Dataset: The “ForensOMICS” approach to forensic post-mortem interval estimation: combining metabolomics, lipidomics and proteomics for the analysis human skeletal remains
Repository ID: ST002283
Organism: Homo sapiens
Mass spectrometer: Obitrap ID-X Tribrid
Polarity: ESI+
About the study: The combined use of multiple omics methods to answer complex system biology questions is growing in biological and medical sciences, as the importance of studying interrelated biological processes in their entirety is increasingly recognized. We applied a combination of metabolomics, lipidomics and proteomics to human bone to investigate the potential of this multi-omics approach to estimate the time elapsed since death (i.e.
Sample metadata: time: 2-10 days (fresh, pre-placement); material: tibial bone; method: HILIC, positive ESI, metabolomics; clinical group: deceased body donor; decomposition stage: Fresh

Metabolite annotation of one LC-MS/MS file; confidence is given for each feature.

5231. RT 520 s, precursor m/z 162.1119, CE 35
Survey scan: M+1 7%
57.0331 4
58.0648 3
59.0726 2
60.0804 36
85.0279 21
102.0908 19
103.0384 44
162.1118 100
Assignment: Ion formula C7H16NO3+; adduct and structure open. Likely class: Organonitrogen compounds.
Annotated peaks: m/z 57.0331 C3H5O+; m/z 58.0648 C3H8N+; m/z 60.0804 C3H10N+; m/z 85.0279 C4H5O2+ (loss of C3H11NO); m/z 102.0908 C5H12NO+ (loss of C2H4O2); m/z 103.0384 C4H7O3+ (loss of C3H9N); m/z 162.1118 precursor

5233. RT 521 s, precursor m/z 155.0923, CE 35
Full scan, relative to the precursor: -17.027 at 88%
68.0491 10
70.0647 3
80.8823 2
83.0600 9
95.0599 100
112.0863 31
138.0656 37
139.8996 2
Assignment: Likely formula C6H10N4O ([M+H]+, ion C6H11N4O+).
Annotated peaks: m/z 68.0491 C4H6N+ (loss of C2H5N3O); m/z 83.0600 C4H7N2+ (loss of C2H4N2O); m/z 95.0599 C5H7N2+ (loss of CH4N2O); m/z 112.0863 C5H10N3+ (loss of HNCO); m/z 138.0656 C6H8N3O+ (loss of NH3)
Chance of each structure for C6H10N4O [M+H]+: 2-(1H-imidazol-5-yl)ethylurea, NC(=O)NCCc1cnc[nH]1 0.48; 2-(1H-imidazol-2-yl)ethylurea, NC(=O)NCCc1ncc[nH]1 0.04; not listed 0.48

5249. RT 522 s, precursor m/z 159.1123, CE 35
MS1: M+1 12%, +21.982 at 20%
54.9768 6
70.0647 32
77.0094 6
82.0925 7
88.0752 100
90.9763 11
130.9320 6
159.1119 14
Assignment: Likely formula C7H14N2O2 ([M+H]+, ion C7H15N2O2+).
Annotated peaks: m/z 70.0647 C4H8N+ (loss of C3H7NO2); m/z 88.0752 C4H10NO+ (loss of C3H5NO); m/z 159.1119 precursor

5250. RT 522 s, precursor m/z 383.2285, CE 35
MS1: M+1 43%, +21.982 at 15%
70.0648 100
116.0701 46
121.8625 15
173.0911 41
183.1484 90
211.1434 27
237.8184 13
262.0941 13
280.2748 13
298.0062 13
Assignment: Likely formula C18H30N4O5 ([M+H]+, ion C18H31N4O5+). Likely class: Polypeptides.
Annotated peaks: m/z 70.0648 C4H8N+; m/z 116.0701 C5H10NO2+; m/z 173.0911 C7H13N2O3+; m/z 183.1484 C10H19N2O+; m/z 211.1434 C11H19N2O2+
Chance of each structure for C18H30N4O5 [M+H]+: CCC(C)C(NC(=O)C1CCCN1)C(=O)NCC(=O)N1CCCC1C(=O)O (in silico) 0.07; CC(C)CC(NC(=O)C1CCCN1)C(=O)NCC(=O)N1CCCC1C(=O)O (in silico) 0.06; not listed 0.87

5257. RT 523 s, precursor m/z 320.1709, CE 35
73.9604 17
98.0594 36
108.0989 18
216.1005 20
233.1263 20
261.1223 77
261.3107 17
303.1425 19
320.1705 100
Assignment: Likely formula C15H21N5O3 ([M+H]+, ion C15H22N5O3+).
Annotated peaks: m/z 98.0594 C5H8NO+; m/z 216.1005 C13H14NO2+; m/z 233.1263 C13H17N2O2+ (loss of C2H5N3O); m/z 261.1223 C14H17N2O3+ (loss of CH5N3); m/z 320.1705 precursor
Chance of each structure for C15H21N5O3 [M+H]+: N=C(N)NCCCC1NC(=O)C(Cc2ccc(O)cc2)NC1=O 0.48; not listed 0.52

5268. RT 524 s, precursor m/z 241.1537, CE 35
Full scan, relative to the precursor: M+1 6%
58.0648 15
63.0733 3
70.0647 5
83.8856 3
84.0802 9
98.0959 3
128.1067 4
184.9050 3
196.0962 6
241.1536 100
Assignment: Ion formula C12H21N2O3+; adduct and structure open. Likely class: Carboxylic acids and derivatives.
Annotated peaks: m/z 58.0648 C3H8N+; m/z 70.0647 C4H8N+; m/z 84.0802 C5H10N+; m/z 98.0959 C6H12N+; m/z 128.1067 C7H14NO+; m/z 196.0962 C10H14NO3+ (loss of C2H7N); m/z 241.1536 precursor
Chance of each structure: N,N-dimethyl-prolyl-proline, C[N+]1(C)CCCC1C(=O)N1CCCC1C(=O)O as [M]+ 0.30; CN(C)CCC=CC(=O)N1CCCC1C(=O)O as [M+H]+ (in silico) 0.03; not listed 0.67

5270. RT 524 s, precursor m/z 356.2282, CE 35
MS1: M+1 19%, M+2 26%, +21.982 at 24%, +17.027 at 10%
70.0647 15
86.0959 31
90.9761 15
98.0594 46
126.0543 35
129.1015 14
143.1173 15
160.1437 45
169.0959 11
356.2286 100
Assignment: Ion formula C16H30N5O4+; adduct and structure open. This ion alone may not settle the call.
Annotated peaks: m/z 70.0647 C4H8N+; m/z 86.0959 C5H12N+; m/z 98.0594 C5H8NO+; m/z 126.0543 C6H8NO2+; m/z 129.1015 C6H13N2O+; m/z 143.1173 C7H15N2O+; m/z 160.1437 C7H18N3O+; m/z 169.0959 C8H13N2O2+; m/z 356.2286 precursor

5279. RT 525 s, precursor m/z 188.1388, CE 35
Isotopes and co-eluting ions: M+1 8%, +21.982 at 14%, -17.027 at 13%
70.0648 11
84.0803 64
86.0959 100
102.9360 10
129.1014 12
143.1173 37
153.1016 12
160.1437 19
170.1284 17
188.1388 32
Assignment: Likely formula C8H17N3O2 ([M+H]+, ion C8H18N3O2+). Likely class: Carboxylic acids and derivatives.
Annotated peaks: m/z 70.0648 C4H8N+; m/z 84.0803 C5H10N+; m/z 86.0959 C5H12N+; m/z 129.1014 C6H13N2O+ (loss of C2H5NO); m/z 143.1173 C7H15N2O+ (loss of CH3NO); m/z 153.1016 C8H13N2O+ (loss of H2O + NH3); m/z 160.1437 C7H18N3O+ (loss of CO); m/z 170.1284 C8H16N3O+ (loss of H2O); m/z 188.1388 precursor
Chance of each structure for C8H17N3O2 [M+H]+: NCCCCCNC(=O)CNC=O (in silico) 0.08; 2-amino-N-(5-formamidopentyl)acetamide, NCC(=O)NCCCCCNC=O 0.07; not listed 0.85

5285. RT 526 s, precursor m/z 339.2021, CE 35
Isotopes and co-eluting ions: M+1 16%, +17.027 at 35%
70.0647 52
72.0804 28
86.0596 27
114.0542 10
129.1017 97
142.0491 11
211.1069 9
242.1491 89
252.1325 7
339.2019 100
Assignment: Likely formula C16H26N4O4 ([M+H]+, ion C16H27N4O4+). Likely class: Carboxylic acids and derivatives.
Annotated peaks: m/z 70.0647 C4H8N+; m/z 72.0804 C4H10N+; m/z 86.0596 C4H8NO+; m/z 114.0542 C5H8NO2+; m/z 129.1017 C6H13N2O+; m/z 142.0491 C6H8NO3+; m/z 211.1069 C10H15N2O3+; m/z 242.1491 C11H20N3O3+ (loss of C5H7NO); m/z 252.1325 C12H18N3O3+ (loss of C4H9NO); m/z 339.2019 precursor

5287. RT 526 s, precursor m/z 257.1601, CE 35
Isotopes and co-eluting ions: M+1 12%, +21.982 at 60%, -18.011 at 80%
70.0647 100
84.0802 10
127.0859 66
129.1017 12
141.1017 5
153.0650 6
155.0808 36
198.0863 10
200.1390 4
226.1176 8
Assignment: Likely formula C11H20N4O3 ([M+H]+, ion C11H21N4O3+).
Annotated peaks: m/z 70.0647 C4H8N+; m/z 84.0802 C5H10N+; m/z 127.0859 C6H11N2O+; m/z 129.1017 C6H13N2O+; m/z 141.1017 C7H13N2O+; m/z 153.0650 C7H9N2O2+; m/z 155.0808 C7H11N2O2+; m/z 198.0863 C8H12N3O3+ (loss of C3H9N); m/z 200.1390 C9H18N3O2+ (loss of C2H3NO); m/z 226.1176 C10H16N3O3+ (loss of CH5N)
Chance of each structure for C11H20N4O3 [M+H]+: CNC(=O)C(C)NC(=O)C1CCCN1C(=O)CN (in silico) 0.10; not listed 0.90

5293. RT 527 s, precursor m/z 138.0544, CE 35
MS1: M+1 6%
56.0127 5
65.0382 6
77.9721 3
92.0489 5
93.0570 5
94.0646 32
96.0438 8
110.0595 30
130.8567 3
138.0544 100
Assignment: Ion formula C7H8NO2+; adduct and structure open. Likely class: Pyridines and derivatives.
Annotated peaks: m/z 56.0127 C2H2NO+ (loss of C5H6O); m/z 65.0382 C5H5+ (loss of C2H3NO2); m/z 92.0489 C6H6N+ (loss of CH2O2); m/z 93.0570 C6H7N+•; m/z 94.0646 C6H8N+ (loss of CO2); m/z 96.0438 C5H6NO+ (loss of C2H2O); m/z 110.0595 C6H8NO+ (loss of CO); m/z 138.0544 precursor

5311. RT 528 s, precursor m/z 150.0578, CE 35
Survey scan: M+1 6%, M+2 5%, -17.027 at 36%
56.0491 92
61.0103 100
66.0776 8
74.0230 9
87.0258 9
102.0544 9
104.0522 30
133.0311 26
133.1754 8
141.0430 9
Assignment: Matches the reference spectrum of Methionine. Formula C5H11NO2S, ion [M+H]+, structure CSCCC(N)C(=O)O. Compound class: Carboxylic acids and derivatives.
Annotated peaks: m/z 56.0491 C3H6N+ (loss of C2H6O2S); m/z 61.0103 C2H5S+ (loss of C3H7NO2); m/z 74.0230 C2H4NO2+ (loss of C3H8S); m/z 87.0258 C4H7S+ (loss of CH5NO2); m/z 102.0544 C4H8NO2+ (loss of CH4S); m/z 104.0522 C4H10NS+ (loss of CH2O2); m/z 133.0311 C5H9O2S+ (loss of NH3)

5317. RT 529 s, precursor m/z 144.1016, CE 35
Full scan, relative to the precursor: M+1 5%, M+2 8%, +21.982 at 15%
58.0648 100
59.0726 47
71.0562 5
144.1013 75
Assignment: Ion formula C7H14NO2+; adduct and structure open.
Annotated peaks: m/z 58.0648 C3H8N+ (loss of C4H6O2); m/z 144.1013 precursor

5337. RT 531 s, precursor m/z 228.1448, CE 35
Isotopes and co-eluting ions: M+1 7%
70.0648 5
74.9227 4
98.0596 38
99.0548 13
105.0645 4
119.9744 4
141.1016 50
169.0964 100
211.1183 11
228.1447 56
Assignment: Likely formula C9H17N5O2 ([M+H]+, ion C9H18N5O2+). Likely class: Carboxylic acids and derivatives.
Annotated peaks: m/z 70.0648 C4H8N+; m/z 98.0596 C5H8NO+; m/z 99.0548 C4H7N2O+; m/z 105.0645 C3H9N2O2+; m/z 141.1016 C7H13N2O+ (loss of C2H5N3O); m/z 169.0964 C8H13N2O2+ (loss of CH5N3); m/z 211.1183 C9H15N4O2+ (loss of NH3); m/z 228.1447 precursor
Chance of each structure for C9H17N5O2 [M+H]+: CC1NC(=O)C(CCCNC(=N)N)NC1=O (in silico) 0.15; not listed 0.85

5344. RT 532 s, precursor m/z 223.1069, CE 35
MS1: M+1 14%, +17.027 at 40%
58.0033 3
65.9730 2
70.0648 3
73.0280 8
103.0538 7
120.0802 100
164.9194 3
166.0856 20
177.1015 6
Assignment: Glycyl-phenylalanine, NCC(=O)NC(Cc1ccccc1)C(=O)O or a close isomer (C11H14N2O3, [M+H]+). Likely class: Carboxylic acids and derivatives.
Annotated peaks: m/z 73.0280 C3H5O2+; m/z 103.0538 C8H7+; m/z 120.0802 C8H10N+; m/z 166.0856 C9H12NO2+ (loss of C2H3NO); m/z 177.1015 C10H13N2O+ (loss of CH2O2)
Chance of each structure for C11H14N2O3 [M+H]+: Glycyl-phenylalanine, NCC(=O)NC(Cc1ccccc1)C(=O)O 0.92; not listed 0.08

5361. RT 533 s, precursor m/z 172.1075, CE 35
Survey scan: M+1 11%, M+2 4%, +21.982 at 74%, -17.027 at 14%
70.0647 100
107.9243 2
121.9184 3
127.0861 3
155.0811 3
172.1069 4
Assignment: Likely formula C7H13N3O2 ([M+H]+, ion C7H14N3O2+).
Annotated peaks: m/z 70.0647 C4H8N+; m/z 172.1069 precursor
Chance of each structure: Cyclo-prolylglycine, O=C1NCC(=O)N2CCCC12 as [M+NH4]+ 0.12; N-(2-amino-2-oxoethyl)pyrrolidine-2-carboxamide, NC(=O)CNC(=O)C1CCCN1 as [M+H]+ 0.11; 8-amino-[1,4]diazonane-2,5-dione, NC1CCCNC(=O)CNC1=O as [M+H]+ 0.04; not listed 0.73

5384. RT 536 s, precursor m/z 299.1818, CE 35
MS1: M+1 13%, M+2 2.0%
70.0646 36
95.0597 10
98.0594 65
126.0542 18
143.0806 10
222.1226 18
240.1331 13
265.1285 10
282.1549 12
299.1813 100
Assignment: Likely formula C12H22N6O3 ([M+H]+, ion C12H23N6O3+). Likely class: Carboxylic acids and derivatives.
Annotated peaks: m/z 70.0646 C4H8N+; m/z 95.0597 C5H7N2+; m/z 98.0594 C5H8NO+; m/z 126.0542 C6H8NO2+; m/z 143.0806 C6H11N2O2+; m/z 222.1226 C11H16N3O2+ (loss of CH7N3O); m/z 240.1331 C11H18N3O3+ (loss of CH5N3); m/z 282.1549 C12H20N5O3+ (loss of NH3); m/z 299.1813 precursor
Chance of each structure for C12H22N6O3 [M+H]+: NC(=O)C(CCCN=C(N)N)NC(=O)CN1CCCC1=O (in silico) 0.09; NC(=O)C(CCCN=C(N)N)NC(=O)C1CCCN1C=O (in silico) 0.05; not listed 0.86

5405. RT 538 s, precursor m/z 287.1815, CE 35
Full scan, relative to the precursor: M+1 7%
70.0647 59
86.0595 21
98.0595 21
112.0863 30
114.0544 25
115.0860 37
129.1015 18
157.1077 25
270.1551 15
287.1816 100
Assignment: Likely formula C11H22N6O3 ([M+H]+, ion C11H23N6O3+). Likely class: Carboxylic acids and derivatives.
Annotated peaks: m/z 70.0647 C4H8N+; m/z 86.0595 C4H8NO+; m/z 98.0595 C5H8NO+; m/z 112.0863 C5H10N3+; m/z 114.0544 C5H8NO2+; m/z 115.0860 C5H11N2O+; m/z 129.1015 C6H13N2O+; m/z 157.1077 C6H13N4O+; m/z 270.1551 C11H20N5O3+ (loss of NH3); m/z 287.1816 precursor

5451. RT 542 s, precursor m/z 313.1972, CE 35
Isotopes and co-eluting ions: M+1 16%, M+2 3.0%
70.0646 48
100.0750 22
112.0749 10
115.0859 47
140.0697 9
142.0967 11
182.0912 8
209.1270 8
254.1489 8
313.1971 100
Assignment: Likely formula C13H24N6O3 ([M+H]+, ion C13H25N6O3+). Likely class: Carboxylic acids and derivatives.
Annotated peaks: m/z 70.0646 C4H8N+; m/z 100.0750 C5H10NO+; m/z 112.0749 C6H10NO+; m/z 115.0859 C5H11N2O+; m/z 140.0697 C7H10NO2+; m/z 142.0967 C6H12N3O+; m/z 182.0912 C8H12N3O2+; m/z 209.1270 C11H17N2O2+; m/z 254.1489 C12H20N3O3+ (loss of CH5N3); m/z 313.1971 precursor
Chance of each structure for C13H24N6O3 [M+H]+: NC(=O)C1CCCN1C(=O)CNC(=O)CCCCN=C(N)N (in silico) 0.22; not listed 0.78

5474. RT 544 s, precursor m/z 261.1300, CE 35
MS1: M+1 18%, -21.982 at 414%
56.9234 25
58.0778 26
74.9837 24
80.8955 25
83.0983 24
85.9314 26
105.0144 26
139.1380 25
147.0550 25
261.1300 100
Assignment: Not annotated.

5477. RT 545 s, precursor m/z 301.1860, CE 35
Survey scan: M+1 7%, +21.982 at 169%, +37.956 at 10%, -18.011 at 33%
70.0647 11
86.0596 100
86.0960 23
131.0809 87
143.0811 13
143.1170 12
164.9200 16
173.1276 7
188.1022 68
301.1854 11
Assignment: Likely formula C13H24N4O4 ([M+H]+, ion C13H25N4O4+). Likely class: Carboxylic acids and derivatives.
Annotated peaks: m/z 70.0647 C4H8N+; m/z 86.0596 C4H8NO+; m/z 86.0960 C5H12N+; m/z 131.0809 C5H11N2O2+; m/z 143.0811 C6H11N2O2+; m/z 143.1170 C7H15N2O+; m/z 173.1276 C8H17N2O2+; m/z 188.1022 C7H14N3O3+; m/z 301.1854 precursor
Chance of each structure for C13H24N4O4 [M+H]+: CC(C)CC(N)C(=O)NCC(=O)N1CC(O)CC1C(N)=O (in silico) 0.14; CCC(C)C(N)C(=O)NCC(=O)N1CC(O)CC1C(N)=O (in silico) 0.08; not listed 0.78

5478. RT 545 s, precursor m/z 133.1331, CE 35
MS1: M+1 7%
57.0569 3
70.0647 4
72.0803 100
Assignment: Ion formula C6H17N2O+; adduct and structure open. Likely class: Organonitrogen compounds.
Annotated peaks: m/z 70.0647 C4H8N+ (loss of C2H9NO); m/z 72.0803 C4H10N+ (loss of C2H7NO)

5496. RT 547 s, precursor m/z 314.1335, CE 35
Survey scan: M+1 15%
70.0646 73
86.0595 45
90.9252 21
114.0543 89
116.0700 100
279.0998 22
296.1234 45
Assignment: Likely formula C13H19N3O6 ([M+H]+, ion C13H20N3O6+). Likely class: Carboxylic acids and derivatives.
Annotated peaks: m/z 70.0646 C4H8N+; m/z 86.0595 C4H8NO+; m/z 114.0543 C5H8NO2+; m/z 116.0700 C5H10NO2+; m/z 296.1234 C13H18N3O5+ (loss of H2O)

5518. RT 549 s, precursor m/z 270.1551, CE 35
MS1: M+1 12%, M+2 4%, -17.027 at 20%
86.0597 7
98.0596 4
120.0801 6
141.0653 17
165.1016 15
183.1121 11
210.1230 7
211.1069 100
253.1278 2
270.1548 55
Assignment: Likely formula C11H19N5O3 ([M+H]+, ion C11H20N5O3+). Likely class: Carboxylic acids and derivatives.
Annotated peaks: m/z 86.0597 C4H8NO+; m/z 98.0596 C5H8NO+; m/z 120.0801 C8H10N+; m/z 141.0653 C6H9N2O2+; m/z 165.1016 C9H13N2O+; m/z 183.1121 C9H15N2O2+ (loss of C2H5N3O); m/z 210.1230 C10H16N3O2+ (loss of CH4N2O); m/z 211.1069 C10H15N2O3+ (loss of CH5N3); m/z 270.1548 precursor
Chance of each structure for C11H19N5O3 [M+H]+: N=C(N)NCCCC1NC(=O)C2CC(O)CN2C1=O (in silico) 0.20; not listed 0.80

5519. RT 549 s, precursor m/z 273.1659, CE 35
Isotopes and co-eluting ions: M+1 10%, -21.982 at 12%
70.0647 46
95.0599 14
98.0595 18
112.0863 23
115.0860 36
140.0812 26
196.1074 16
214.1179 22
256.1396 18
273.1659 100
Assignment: Likely formula C10H20N6O3 ([M+H]+, ion C10H21N6O3+). Likely class: Carboxylic acids and derivatives.
Annotated peaks: m/z 70.0647 C4H8N+; m/z 95.0599 C5H7N2+; m/z 98.0595 C5H8NO+; m/z 112.0863 C5H10N3+; m/z 115.0860 C5H11N2O+; m/z 140.0812 C6H10N3O+; m/z 196.1074 C9H14N3O2+ (loss of CH7N3O); m/z 214.1179 C9H16N3O3+ (loss of CH5N3); m/z 256.1396 C10H18N5O3+ (loss of NH3); m/z 273.1659 precursor

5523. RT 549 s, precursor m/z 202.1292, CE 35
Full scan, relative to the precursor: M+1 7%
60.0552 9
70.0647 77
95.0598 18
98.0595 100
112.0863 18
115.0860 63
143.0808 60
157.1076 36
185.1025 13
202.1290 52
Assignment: Likely formula C7H15N5O2 ([M+H]+, ion C7H16N5O2+). Likely class: Carboxylic acids and derivatives.
Annotated peaks: m/z 70.0647 C4H8N+; m/z 95.0598 C5H7N2+; m/z 98.0595 C5H8NO+; m/z 112.0863 C5H10N3+ (loss of C2H6N2O2); m/z 115.0860 C5H11N2O+ (loss of C2H5N3O); m/z 143.0808 C6H11N2O2+ (loss of CH5N3); m/z 157.1076 C6H13N4O+ (loss of CH3NO); m/z 185.1025 C7H13N4O2+ (loss of NH3); m/z 202.1290 precursor
Chance of each structure for C7H15N5O2 [M+H]+: NC(N)=NCCCC(N)C(=O)NC=O (in silico) 0.08; 5-(diaminomethylideneamino)-2-formamidopentanamide, NC(=O)C(CCCN=C(N)N)NC=O (in silico) 0.07; 2-(diaminomethylideneamino)-5-formamidopentanamide, NC(=O)C(CCCNC=O)N=C(N)N 0.03; not listed 0.82

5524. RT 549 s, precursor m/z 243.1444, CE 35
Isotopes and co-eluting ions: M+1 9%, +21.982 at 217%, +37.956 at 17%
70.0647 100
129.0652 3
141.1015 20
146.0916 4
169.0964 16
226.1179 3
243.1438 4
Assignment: Likely formula C10H18N4O3 ([M+H]+, ion C10H19N4O3+). Likely class: Carboxylic acids and derivatives.
Annotated peaks: m/z 70.0647 C4H8N+; m/z 141.1015 C7H13N2O+; m/z 169.0964 C8H13N2O2+ (loss of C2H6N2O); m/z 243.1438 precursor
Chance of each structure for C10H18N4O3 [M+H]+: CC(NC(=O)C1CCCN1)C(=O)NCC(N)=O (in silico) 0.23; not listed 0.77

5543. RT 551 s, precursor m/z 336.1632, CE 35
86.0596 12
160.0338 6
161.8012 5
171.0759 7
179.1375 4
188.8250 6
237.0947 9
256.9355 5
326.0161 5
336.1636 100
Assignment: Likely formula C13H23N5O4 ([M+Na]+, ion C13H23N5NaO4+). This ion alone may not settle the call.
Annotated peaks: m/z 86.0596 C4H8NO+; m/z 160.0338 C4H6N3O4+; m/z 171.0759 C7H11N2O3+; m/z 179.1375 C7H19N2O3+; m/z 237.0947 C8H14N4NaO3+ (loss of C5H9NO); m/z 336.1636 precursor

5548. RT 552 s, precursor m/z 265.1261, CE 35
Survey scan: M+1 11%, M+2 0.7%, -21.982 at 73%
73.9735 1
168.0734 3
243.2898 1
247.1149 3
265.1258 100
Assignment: Likely formula C10H18N4O3 ([M+Na]+, ion C10H18N4NaO3+). Likely class: Carboxylic acids and derivatives. This ion alone may not settle the call.
Annotated peaks: m/z 168.0734 C5H11N3NaO2+ (loss of C5H7NO); m/z 247.1149 C10H16N4NaO2+ (loss of H2O); m/z 265.1258 precursor

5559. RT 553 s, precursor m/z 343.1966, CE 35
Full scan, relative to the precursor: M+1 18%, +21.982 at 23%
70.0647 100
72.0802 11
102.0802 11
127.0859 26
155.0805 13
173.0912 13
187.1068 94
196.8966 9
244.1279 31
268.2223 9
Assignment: Likely formula C15H26N4O5 ([M+H]+, ion C15H27N4O5+). Likely class: Polypeptides.
Annotated peaks: m/z 70.0647 C4H8N+; m/z 72.0802 C4H10N+; m/z 127.0859 C6H11N2O+; m/z 155.0805 C7H11N2O2+; m/z 173.0912 C7H13N2O3+; m/z 187.1068 C8H15N2O3+; m/z 244.1279 C10H18N3O4+ (loss of C5H9NO)
Chance of each structure for C15H26N4O5 [M+H]+: CC(NC(=O)C1CCCN1C(=O)CNC(=O)C(N)C(C)C)C(=O)O (in silico) 0.23; not listed 0.77
